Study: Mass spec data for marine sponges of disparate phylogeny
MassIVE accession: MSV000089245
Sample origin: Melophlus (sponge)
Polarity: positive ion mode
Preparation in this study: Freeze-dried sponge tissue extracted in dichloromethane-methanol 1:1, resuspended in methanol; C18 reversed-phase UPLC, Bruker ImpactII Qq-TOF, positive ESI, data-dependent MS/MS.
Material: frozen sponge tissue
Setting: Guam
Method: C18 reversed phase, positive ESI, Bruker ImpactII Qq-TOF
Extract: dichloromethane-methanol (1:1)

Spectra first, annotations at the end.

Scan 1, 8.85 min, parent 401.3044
93.0699	6	C7H9+
95.0856	12	C7H11+
105.0698	10	C8H9+
107.0855	15	C8H11+
109.1011	14	C8H13+
119.0854	16	C9H11+
121.1011	32	C9H13+
131.0856	5	C10H11+
133.1010	23	C10H13+
135.1165	18	C10H15+
145.1011	10	C11H13+
147.1166	22	C11H15+
149.1320	6	C11H17+
159.1165	13	C12H15+
161.1323	19	C12H17+
171.1162	8	C13H15+
173.1325	17	C13H17+
175.1480	9	C13H19+
179.1428	11
185.1325	10	C14H17+
187.1480	11	C14H19+
191.1423	5	C13H19O+
199.1480	6	C15H19+
203.1432	7	C14H19O+
205.1588	8	C14H21O+
261.1850	9
325.2532	6	C23H33O+ (loss of C3H8O2)
341.2479	7
343.2636	26
344.2664	6
365.2843	11	C26H37O+ (loss of 2 H2O)
381.2789	11
383.2947	85	C26H39O2+ (loss of H2O)
384.2982	23
399.2898	48
401.3051	100	C26H41O3+ (precursor)
Scan 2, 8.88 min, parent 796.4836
95.0855	8	C7H11+
109.0282	9	C6H5O2+
109.1010	16	C8H13+
119.0852	12	C9H11+
121.1009	14	C9H13+
123.1166	9	C9H15+
127.0387	35	C6H7O3+
133.1008	14	C10H13+
135.1165	20	C10H15+
137.0955	25	C9H13O+
147.1168	11	C11H15+
159.1164	16	C12H15+
169.0499	11	C8H9O4+
173.1325	8	C13H17+
179.1064	12	C11H15O2+
187.0600	16	C8H11O5+
189.1635	19	C14H21+
205.0707	13	C8H13O6+
213.1633	10	C16H21+
229.0709	14	C10H13O6+
229.1947	20	C17H25+
247.0811	67	C10H15O7+
297.2213	19	C21H29O+
399.2901	14	C26H39O3+
419.3314	44	C30H43O+
420.3349	13
437.3419	100	C30H45O2+
438.3456	31
455.3528	33	C30H47O3+
456.3568	10
497.3638	13
599.3959	10
621.3771	14	C31H57O12+
681.3995	20	C40H57O9+
741.4202	9
796.4856	23	C42H70NO13+ (precursor)
Scan 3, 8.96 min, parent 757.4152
85.0290	3
95.0493	8	C6H7O+
97.0286	3
103.0390	9	C4H7O3+
109.0286	10	C6H5O2+
121.1006	4
127.0388	43	C6H7O3+
133.1009	5	C10H13+
135.1167	4	C10H15+
145.0494	5	C6H9O4+
149.0960	20	C10H13O+
169.0493	14	C8H9O4+
187.0600	11	C8H11O5+
189.1636	5	C14H21+
201.1638	3
203.1791	4	C15H23+
229.0708	15	C10H13O6+
231.1380	4
243.1381	16	C16H19O2+
247.0812	100	C10H15O7+
248.0850	10
297.2213	6	C21H29O+
433.3110	17	C30H41O2+
434.3149	6
451.3217	7
Scan 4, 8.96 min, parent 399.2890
93.0702	7	C7H9+
95.0857	18	C7H11+
105.0696	8	C8H9+
107.0852	13	C8H11+
109.1017	10	C8H13+
119.0859	12	C9H11+
121.1011	17	C9H13+
123.0808	7	C8H11O+
133.1010	14	C10H13+
135.1169	13	C10H15+
145.1007	10	C11H13+
147.1170	11	C11H15+
149.0957	7	C10H13O+
157.1004	6	C12H13+
159.1170	13	C12H15+
161.1317	9	C12H17+
171.1171	11	C13H15+
173.1324	11	C13H17+
175.1480	5	C13H19+
183.1173	6	C14H15+
185.1326	17	C14H17+
187.1480	8	C14H19+
199.1484	5	C15H19+
201.1267	7	C14H17O+
213.1637	6	C16H21+
237.1645	5	C18H21+
287.0612	7
305.2261	6	C23H29+ (loss of C3H10O3)
323.2373	5	C23H31O+ (loss of C3H8O2)
343.2653	9	C23H35O2+ (loss of C3H4O)
363.2690	12	C26H35O+ (loss of 2 H2O)
365.2842	5
381.2798	52	C26H37O2+ (loss of H2O)
382.2829	13
383.2948	31
399.2899	100	C26H39O3+ (precursor)
Scan 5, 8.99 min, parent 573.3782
73.0284	8	C3H5O2+
83.0492	48	C5H7O+
95.0855	5	C7H11+
107.0856	5	C8H11+
109.1014	10	C8H13+
119.0853	8	C9H11+
121.1011	34	C9H13+
133.1013	13	C10H13+
135.1167	14	C10H15+
145.1010	5	C11H13+
147.1168	10	C11H15+
159.1165	6	C12H15+
161.1321	6	C12H17+
173.1327	7	C13H17+
175.1487	6	C13H19+
185.1330	6	C14H17+
187.1482	8	C14H19+
189.1643	9	C14H21+
199.1486	5	C15H19+
201.1641	5	C15H21+
203.1432	8	C14H19O+
205.1591	5	C14H21O+
217.1587	6	C15H21O+
219.1743	8	C15H23O+
307.2432	18	C23H31+
325.2530	11	C23H33O+
405.3158	43	C29H41O+
406.3203	12
423.3265	32
424.3304	10
441.3377	19	C29H45O3+
442.3423	5
475.3064	10	C28H43O6+ (loss of C6H10O)
555.3693	25	C34H51O6+ (loss of H2O)
556.3735	8
573.3799	100	C34H53O7+ (precursor)
Scan 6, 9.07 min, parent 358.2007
85.0284	11	C4H5O2+
105.0697	14	C8H9+
107.0848	7	C8H11+
119.0857	11	C9H11+
121.0650	11	C8H9O+
126.0546	9
128.0701	13	C6H10NO2+
133.1014	6	C10H13+
140.0703	6	C7H10NO2+
147.0798	26	C10H11O+
154.0496	69	C7H8NO3+
163.1112	7	C11H15O+
172.0603	31	C7H10NO4+
180.0645	6	C9H10NO3+
182.0807	29	C9H12NO3+
189.1270	100	C13H17O+
190.1308	16
205.1583	12	C14H21O+
208.0964	6	C11H14NO3+
316.1911	6	C19H26NO3+ (loss of C2H2O)
340.1913	30	C21H26NO3+ (loss of H2O)
341.1946	7
358.2012	95	C21H28NO4+ (precursor)
Scan 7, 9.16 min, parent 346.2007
91.0542	7	C7H7+
93.0698	9	C7H9+
97.0282	14	C5H5O2+
105.0695	15	C8H9+
109.0644	25	C7H9O+
117.0696	7	C9H9+
119.0849	8	C9H11+
121.1008	11	C9H13+
126.0545	14
128.0701	100	C6H10NO2+
129.0719	7
135.0800	8	C9H11O+
140.0701	13	C7H10NO2+
145.1006	9	C11H13+
147.0800	5	C10H11O+
154.0494	83	C7H8NO3+
155.0525	5
159.1163	14	C12H15+
161.0590	9	C10H9O2+
170.0804	9	C8H12NO3+
172.0598	30	C7H10NO4+
182.0804	19	C9H12NO3+
192.1012	18	C11H14NO2+
201.1270	6	C14H17O+
204.1014	5	C12H14NO2+
206.1171	5	C12H16NO2+
256.1326	17	C16H18NO2+ (loss of C4H10O2)
272.1638	77	C17H22NO2+ (loss of C3H6O2)
273.1672	12
274.1432	15	C16H20NO3+ (loss of C4H8O)
290.1748	10	C17H24NO3+ (loss of C3H4O)
310.1795	27	C20H24NO2+ (loss of 2 H2O)
311.1828	6
328.1902	40	C20H26NO3+ (loss of H2O)
329.1938	8
346.2008	34	C20H28NO4+ (precursor)
Scan 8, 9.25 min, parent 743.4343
103.0392	11	C4H7O3+
107.0847	11	C8H11+
109.0281	29	C6H5O2+
109.1011	25	C8H13+
119.0852	13	C9H11+
121.1008	19	C9H13+
123.1164	11	C9H15+
127.0387	55	C6H7O3+
133.1012	16	C10H13+
135.1160	14	C10H15+
137.0956	28	C9H13O+
145.1013	9	C11H13+
147.1164	10	C11H15+
159.1170	19	C12H15+
161.1317	10	C12H17+
169.0492	21	C8H9O4+
179.1058	14	C11H15O2+
187.0601	16	C8H11O5+
187.1477	10	C14H19+
189.1637	22	C14H21+
229.0705	28	C10H13O6+
229.1946	26	C17H25+
247.0807	98	C10H15O7+
248.0847	10
289.0922	43	C12H17O8+
297.2208	40	C21H29O+
298.2246	11
400.2081	14
419.3309	31	C30H43O+
420.3330	9
437.3423	45
438.3449	15
683.4133	100	C40H59O9+ (loss of C2H4O2)
684.4175	42
685.4252	8	C40H61O9+ (loss of C2H2O2)
743.4356	69	C42H63O11+ (precursor)
Scan 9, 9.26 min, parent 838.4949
97.0277	7	C5H5O2+
103.0389	12	C4H7O3+
107.0852	7	C8H11+
109.0282	23	C6H5O2+
109.1008	9	C8H13+
119.0852	6	C9H11+
121.1007	14	C9H13+
127.0386	63	C6H7O3+
128.0417	10
133.1005	12	C10H13+
135.1161	12	C10H15+
137.0954	10	C9H13O+
145.0494	8	C6H9O4+
149.0957	16	C10H13O+
150.0990	6
159.1165	8	C12H15+
169.0494	18	C8H9O4+
187.0600	19	C8H11O5+
189.1636	15	C14H21+
205.0695	6	C8H13O6+
229.0707	26	C10H13O6+
230.0734	7
247.0811	100	C10H15O7+
248.0845	26
297.2208	9	C21H29O+
419.3320	14
420.3351	6
437.3423	24
438.3450	8
450.3090	7	C22H44NO8+
455.3522	7	C30H47O3+
528.3399	7	C24H50NO11+
683.4159	7	C33H63O14+
834.4360	11
835.4399	9
838.4957	12	C44H72NO14+ (precursor)
Scan 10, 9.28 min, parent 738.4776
95.0852	11	C7H11+
97.0284	15	C5H5O2+
107.0856	13	C8H11+
109.0285	13	C6H5O2+
109.1012	22	C8H13+
119.0853	12	C9H11+
121.1013	24	C9H13+
123.1169	13	C9H15+
127.0390	31	C6H7O3+
133.1009	17	C10H13+
135.1169	18	C10H15+
137.0959	18	C9H13O+
147.1162	16	C11H15+
149.0959	11	C10H13O+
159.1162	16	C12H15+
161.1317	12	C12H17+
169.0492	10	C8H9O4+
175.1478	11	C13H19+
179.1056	10	C11H15O2+
187.0598	23	C8H11O5+
187.1478	11	C14H19+
189.1638	25	C14H21+
205.0706	60	C8H13O6+
215.1792	21	C16H23+
229.1952	16	C17H25+
247.0809	27	C10H15O7+
289.0906	11	C12H17O8+
299.2373	13	C21H31O+
419.3312	12
421.3474	100
422.3505	34
437.3421	25
439.3582	57	C30H47O2+
440.3618	17
683.4144	30
738.4785	12	C40H68NO11+ (precursor)
Scan 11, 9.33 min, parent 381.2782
95.0854	8	C7H11+
107.0854	12	C8H11+
109.1010	8	C8H13+
119.0858	13	C9H11+
121.1005	9	C9H13+
123.1167	8	C9H15+
133.1013	9	C10H13+
143.0855	8	C11H11+
145.1014	11	C11H13+
147.1171	8	C11H15+
157.1009	13	C12H13+
159.1167	15	C12H15+
169.1008	37	C13H13+
171.1164	31	C13H15+
173.1322	14	C13H17+
183.1169	16	C14H15+
185.1323	47	C14H17+
186.1361	7
187.1479	12	C14H19+
197.1325	9	C15H17+
199.1485	15	C15H19+
209.1321	8	C16H17+
211.1481	28	C16H19+
225.1640	10	C17H21+
229.1589	12	C16H21O+
237.1640	11	C18H21+
269.1901	25	C19H25O+
271.2060	13	C19H27O+
307.2421	9	C23H31+ (loss of C3H6O2)
323.2372	41	C23H31O+ (loss of C3H6O)
324.2411	11
325.2531	17	C23H33O+ (loss of C3H4O)
347.2739	9
363.2683	12	C26H35O+ (loss of H2O)
365.2845	28
381.2789	100	C26H37O2+ (precursor)
Scan 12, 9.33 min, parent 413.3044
95.0855	4	C7H11+
107.0853	4	C8H11+
119.0853	20	C9H11+
121.1006	4	C9H13+
133.1009	4	C10H13+
151.1116	3
157.1008	4
159.1163	4	C12H15+
169.1008	5	C13H13+
171.1166	7	C13H15+
173.1321	5	C13H17+
183.1160	4	C14H15+
185.1320	25	C14H17+
186.1371	4
187.1478	5	C14H19+
199.1478	10	C15H19+
211.1480	4	C16H19+
225.1637	6	C17H21+
323.2370	39	C23H31O+ (loss of C4H10O2)
324.2409	9
363.2687	6	C26H35O+ (loss of CH6O2)
381.2789	100	C26H37O2+ (loss of CH4O)
382.2826	29
383.2917	8	C26H39O2+ (loss of CH2O)
395.2949	17	C27H39O2+ (loss of H2O)
396.2979	4
413.3056	8	C27H41O3+ (precursor)
Scan 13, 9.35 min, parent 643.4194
85.0287	9	C4H5O2+
93.0699	7	C7H9+
95.0856	11	C7H11+
97.0285	9	C5H5O2+
105.0703	8	C8H9+
107.0856	12	C8H11+
109.1013	19	C8H13+
119.0857	14	C9H11+
121.1011	27	C9H13+
123.1168	10	C9H15+
127.0387	13	C6H7O3+
133.1011	19	C10H13+
135.1167	19	C10H15+
137.0962	13	C9H13O+
145.1012	7	C11H13+
147.1166	12	C11H15+
149.1324	7	C11H17+
159.1169	12	C12H15+
161.1330	10	C12H17+
163.1481	8	C12H19+
173.1326	10	C13H17+
175.1476	12	C13H19+
187.0606	12	C8H11O5+
187.1478	13	C14H19+
189.1642	20	C14H21+
205.0707	46	C8H13O6+
213.1640	7	C16H21+
215.1796	19	C16H23+
229.1957	12	C17H25+
283.2419	7	C21H31+
419.3321	14
421.3473	100
422.3507	30
437.3422	12
439.3587	24	C30H47O2+
440.3616	7
Scan 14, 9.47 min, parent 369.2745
81.0697	3
95.0854	6	C7H11+
109.1008	7	C8H13+
126.0548	4
128.0706	3
144.0654	100	C6H10NO3+
145.0685	5
173.0916	29	C7H13N2O3+
313.1195	5
340.2488	7	C19H34NO4+ (loss of CH3N)
351.2647	12	C20H35N2O3+ (loss of H2O)
352.2683	3
367.2977	6
369.2757	27	C20H37N2O4+ (precursor)
Scan 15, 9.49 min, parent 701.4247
85.0283	12	C4H5O2+
95.0853	9	C7H11+
97.0287	16	C5H5O2+
103.0390	9	C4H7O3+
107.0853	11	C8H11+
109.0285	17	C6H5O2+
109.1013	41	C8H13+
119.0857	15	C9H11+
121.1013	22	C9H13+
123.1168	12	C9H15+
127.0388	50	C6H7O3+
133.1011	18	C10H13+
135.1164	18	C10H15+
137.0960	25	C9H13O+
145.0498	12	C6H9O4+
145.1011	10	C11H13+
147.1168	15	C11H15+
149.0959	22	C10H13O+
159.1168	38	C12H15+
161.1321	13	C12H17+
169.0495	13	C8H9O4+
175.1474	10	C13H19+
187.0603	24	C8H11O5+
187.1477	13	C14H19+
189.1638	14	C14H21+
205.0705	45	C8H13O6+
229.0706	16	C10H13O6+
229.1955	11	C17H25+
247.0813	100	C10H15O7+
248.0841	12
297.2213	62	C21H29O+
298.2253	15
419.3315	56	C30H43O+
420.3350	16
437.3423	47
438.3456	15
Scan 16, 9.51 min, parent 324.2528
81.0701	2	C6H9+
95.0859	3	C7H11+
97.0285	4	C5H5O2+
109.1012	4	C8H13+
110.0597	3	C6H8NO+
126.0549	7
128.0703	15	C6H10NO2+
140.0703	15	C7H10NO2+
152.0698	3	C8H10NO2+
154.0496	26	C7H8NO3+
154.0857	3	C8H12NO2+
166.0855	11	C9H12NO2+
172.0598	12
182.0814	3	C9H12NO3+
304.2264	2
308.2222	33	C18H30NO3+ (loss of CH4)
309.2247	3
322.2376	14
324.2532	100	C19H34NO3+ (precursor)
Scan 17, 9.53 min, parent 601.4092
93.0698	6	C7H9+
95.0854	10	C7H11+
105.0696	6	C8H9+
107.0852	10	C8H11+
109.1009	16	C8H13+
119.0852	11	C9H11+
121.1008	23	C9H13+
123.1164	10	C9H15+
133.1007	15	C10H13+
135.1164	12	C10H15+
137.0956	7	C9H13O+
145.1007	6	C11H13+
147.1163	9	C11H15+
149.1321	6	C11H17+
159.1164	9	C12H15+
161.1320	10	C12H17+
163.1475	7	C12H19+
173.1320	9	C13H17+
175.1476	10	C13H19+
177.1634	6	C13H21+
187.1478	8	C14H19+
189.1633	13	C14H21+
201.1629	4	C15H21+
213.1631	5	C16H21+
215.1789	17	C16H23+
217.1944	4
227.1789	4
229.1944	5	C17H25+
231.1741	4
283.2414	6	C21H31+
299.2370	7	C21H31O+
421.3463	100	C30H45O+
422.3499	33
423.3533	5
439.3572	28	C30H47O2+
440.3606	9
Scan 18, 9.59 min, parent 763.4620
93.0698	5	C7H9+
95.0854	9	C7H11+
107.0853	9	C8H11+
109.1009	17	C8H13+
119.0852	10	C9H11+
121.1008	22	C9H13+
123.1164	12	C9H15+
127.0389	6	C6H7O3+
133.1007	17	C10H13+
135.1162	12	C10H15+
137.0958	12	C9H13O+
145.1001	6	C11H13+
147.1163	9	C11H15+
149.1321	7	C11H17+
159.1161	9	C12H15+
161.1321	9	C12H17+
163.0598	10	C6H11O5+
163.1477	7	C12H19+
173.1323	8	C13H17+
175.1476	11	C13H19+
177.1636	8	C13H21+
187.1478	8	C14H19+
189.1634	12	C14H21+
203.1789	7	C15H23+
213.1633	7	C16H21+
215.1789	16	C16H23+
229.1949	9	C17H25+
231.1745	5	C16H23O+
283.2411	7	C21H31+
299.2363	9	C21H31O+
419.3311	14	C30H43O+
421.3463	100	C30H45O+
422.3498	33
437.3414	13	C30H45O2+
439.3570	55	C30H47O2+
440.3603	18

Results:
1 (401.3044): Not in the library, but it fragments like 9-acetyl-17-hydroxy-10,14-dimethyl-20-oxahexacyclo[11.9.0.0<2,10>.0<4,9>.0<14, 19>.0<19,21>]docosane (CC(=O)C12CCCCC1CC1C3CC4OC45CC(O)CCC5(C)C3CCC12C) offset by +14.0157 = +CH2. (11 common, 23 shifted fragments) So [M+H]+ of C26H40O3. The scaffold is a hypothesis.
2 (796.4836): Ion C42H70NO13+, likely [M+NH4]+ of C42H66O13; structure open. Likely class: Prenol lipids.
3 (757.4152): Composition C42H61O12+; not identified further.
4 (399.2890): Composition C26H39O3+; not identified further. Estimated probability 1.00.
5 (573.3782): Ion C34H53O7+, likely [M+H]+ of C34H52O7; structure open. Estimated probability 0.95.
6 (358.2007): Composition C21H28NO4+; not identified further. Estimated probability 0.98.
7 (346.2007): Composition C20H28NO4+; not identified further. Estimated probability 1.00.
8 (743.4343): Composition C42H63O11+; not identified further.
9 (838.4949): Ion C44H72NO14+, likely [M+NH4]+ of C44H68O14; structure open. Likely class: Prenol lipids.
10 (738.4776): Composition C40H68NO11+; not identified further.
11 (381.2782): Tentative composition C26H37O2+.
12 (413.3044): Composition C27H41O3+; not identified further. Estimated probability 1.00.
13 (643.4194): Composition C38H59O8+; not identified further. Estimated probability 0.99.
14 (369.2745): Tentative composition C20H37N2O4+.
15 (701.4247): Composition C40H61O10+; not identified further. Estimated probability 1.00.
16 (324.2528): Ion C19H34NO3+, likely [M+H]+ of C19H33NO3; structure open. Likely class: Pyrrolidines.
Chance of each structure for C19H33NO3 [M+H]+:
  Melophlin O, CCC(C)CCCCCCCCC(O)=C1C(=O)C(C)N(C)C1=O: 15%
  Melophlin N, CC(C)CCCCCCCCCC(O)=C1C(=O)C(C)N(C)C1=O: 12%
  Melophlin C, CCCCCCCC(C)CCCC(O)=C1C(=O)C(C)N(C)C1=O: 9%
  melophlin B, CCCCCCCCC(C)CCC(O)=C1C(=O)C(C)N(C)C1=O: 6%
  something else: 58%
17 (601.4092): Composition C36H57O7+; not identified further.
18 (763.4620): Composition C42H67O12+; not identified further. Estimated probability 0.99.
